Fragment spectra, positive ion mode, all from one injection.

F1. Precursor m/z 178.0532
61.0108 [7][C2H5S+ (C4H7NO3 lost)] 75.0262 [100][C3H7S+ (C3H5NO3 lost)] 76.0392 [17][C2H6NO2+ (C4H6OS lost)] 88.0212 [4] 103.0210 [13][C4H7OS+ (C2H5NO2 lost)] 113.9634 [5] 114.0911 [10][C6H12NO+ (O2S lost)] 132.0807 [4] 178.0493 [6]
Interpretation: Ion C6H12NO3S+, likely [M+H]+ of C6H11NO3S; structure open. (p = 0.99). RT 1.7 min.
Possible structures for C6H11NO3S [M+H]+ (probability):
  0.20 2-(3-methylsulfanylpropanoylamino)acetic acid, CSCCC(=O)NCC(=O)O (in silico)
  0.80 not listed

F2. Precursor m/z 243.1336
56.0496 [10][C3H6N+ (C8H13NO4 lost)] 69.0699 [7][C5H9+ (C6H10N2O4 lost)] 70.0653 [5][C4H8N+ (C7H11NO4 lost)] 72.9370 [6] 77.9772 [4] 82.0648 [5] 83.0602 [27] 84.0442 [83][C4H6NO+ (C7H13NO3 lost)] 84.0807 [27][C5H10N+ (C6H9NO4 lost)] 84.0851 [5] 86.0963 [100][C5H12N+ (C6H7NO4 lost)] 90.9473 [6] 110.0964 [8][C7H12N+ (C4H7NO4 lost)] 114.9272 [4] 123.0441 [6] 129.0657 [16] 132.1020 [37][C6H14NO2+ (C5H5NO2 lost)] 138.0912 [45][C8H12NO+ (C3H7NO3 lost)] 156.1010 [7][C8H14NO2+ (C3H5NO2 lost)] 163.0581 [8] 191.9690 [5] 197.1282 [65][C10H17N2O2+ (CH2O2 lost)] 201.1227 [11][C9H17N2O3+ (C2H2O lost)] 207.9633 [5] 219.9643 [12] 225.1231 [8][C11H17N2O3+ (H2O lost)] 243.1327 [37][C11H19N2O4+ (precursor)]
Interpretation: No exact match. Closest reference: Pyroglutamylvaline, CC(C)C(NC(=O)C1CCC(=O)N1)C(=O)O ([M+H]+ 229.1183), shifted by +14.0157 (+CH2). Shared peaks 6, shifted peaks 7. That gives C11H18N2O4 ([M+H]+). The scaffold is a hypothesis. RT 1.7 min.

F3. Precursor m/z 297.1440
69.0698 [2] 84.0806 [7][C5H10N+] 86.0962 [5][C5H12N+] 126.0547 [21][C6H8NO2+ (C8H13NO3 lost)] 138.0546 [4][C7H8NO2+ (C7H13NO3 lost)] 164.0703 [8][C9H10NO2+ (C5H11NO3 lost)] 192.1015 [71][C11H14NO2+ (C3H7NO3 lost)] 194.1173 [14][C11H16NO2+ (C3H5NO3 lost)] 210.1121 [17][C11H16NO3+ (C3H5NO2 lost)] 211.1437 [2] 255.1331 [12][C12H19N2O4+ (C2H2O lost)] 279.1335 [2] 297.1437 [100][C14H21N2O5+ (precursor)]
Interpretation: Ion C14H21N2O5+, likely [M+H]+ of C14H20N2O5; structure open. Likely class: Carboxylic acids and derivatives. (p = 0.98). RT 1.9 min.
Possible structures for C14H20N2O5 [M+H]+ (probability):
  0.07 CC(=O)NC(CCCCn1cc(O)c(=O)cc1C)C(=O)O (in silico)
  0.05 CC(=O)NC(CCCCn1ccc(=O)c(O)c1C)C(=O)O (in silico)
  0.04 CC(=O)NC(CCCCNCC(=O)c1ccco1)C(=O)O (in silico)
  0.84 not listed

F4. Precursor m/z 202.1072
55.0181 [8][C3H3O+ (C6H13NO3 lost)] 57.0700 [18][C4H9+ (C5H7NO4 lost)] 60.9010 [5] 67.0541 [7][C5H7+ (C4H9NO4 lost)] 69.0698 [13][C5H9+ (C4H7NO4 lost)] 70.0286 [18][C3H4NO+ (C6H12O3 lost)] 70.0648 [14][C4H8N+ (C5H8O4 lost)] 72.0443 [23][C3H6NO+ (C6H10O3 lost)] 73.0282 [20][C3H5O2+ (C6H11NO2 lost)] 76.0392 [11][C2H6NO2+ (C7H10O2 lost)] 81.0697 [25][C6H9+ (C3H7NO4 lost)] 84.0805 [7][C5H10N+ (C4H6O4 lost)] 85.0646 [16][C5H9O+ (C4H7NO3 lost)] 86.0963 [7][C5H12N+ (C4H4O4 lost)] 94.8931 [5] 95.0487 [13][C6H7O+ (C3H9NO3 lost)] 96.0441 [6][C5H6NO+ (C4H10O3 lost)] 96.0807 [7][C6H10N+ (C3H6O4 lost)] 98.0236 [32][C4H4NO2+ (C5H12O2 lost)] 100.0754 [22][C5H10NO+ (C4H6O3 lost)] 113.0595 [13][C6H9O2+ (C3H7NO2 lost)] 116.0340 [25][C4H6NO3+ (C5H10O lost)] 122.0598 [41][C7H8NO+ (C2H8O3 lost)] 124.0754 [18][C7H10NO+ (C2H6O3 lost)] 138.0909 [7][C8H12NO+ (CH2O2 + H2O lost)] 142.0863 [31][C7H12NO2+ (C2H4O2 lost)] 156.1014 [10][C8H14NO2+ (CH2O2 lost)] 156.9743 [7] 158.0024 [6] 160.0960 [12][C7H14NO3+ (C2H2O lost)] 166.0854 [7][C9H12NO2+ (2 H2O lost)] 184.0967 [48][C9H14NO3+ (H2O lost)] 202.1069 [100][C9H16NO4+ (precursor)]
Interpretation: Ion formula C9H16NO4+; adduct and structure open. (p = 1.00). RT 1.8 min.

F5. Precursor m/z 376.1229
85.0283 [4][C4H5O2+] 123.0438 [16][C7H7O2+] 137.0595 [51][C8H9O2+] 141.0177 [4] 165.0544 [100][C9H9O3+] 183.0649 [67][C9H11O4+ (C6H11NO6 lost)]
Interpretation: Ion C15H22NO10+, likely [M+NH4]+ of C15H18O10; structure open. Likely class: Organooxygen compounds. (p = 0.98). RT 1.8 min.
Possible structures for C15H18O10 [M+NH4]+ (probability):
  0.08 O=C(O)CCc1cc(O)cc(OC2OC(C(=O)O)C(O)C(O)C2O)c1
  0.03 O=C(CCc1cc(O)cc(O)c1)OC1OC(C(=O)O)C(O)C(O)C1O (in silico)
  0.89 not listed

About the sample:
Species: Mus musculus
Mass spectrometer: Q Exactive
Preparation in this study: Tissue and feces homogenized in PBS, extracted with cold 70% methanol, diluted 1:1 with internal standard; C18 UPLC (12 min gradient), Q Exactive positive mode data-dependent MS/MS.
Extract: 70% methanol
Material: feces
Genotype: heterozygous Baat knockout
Project: BAAT knockout mouse metabolome
Accession: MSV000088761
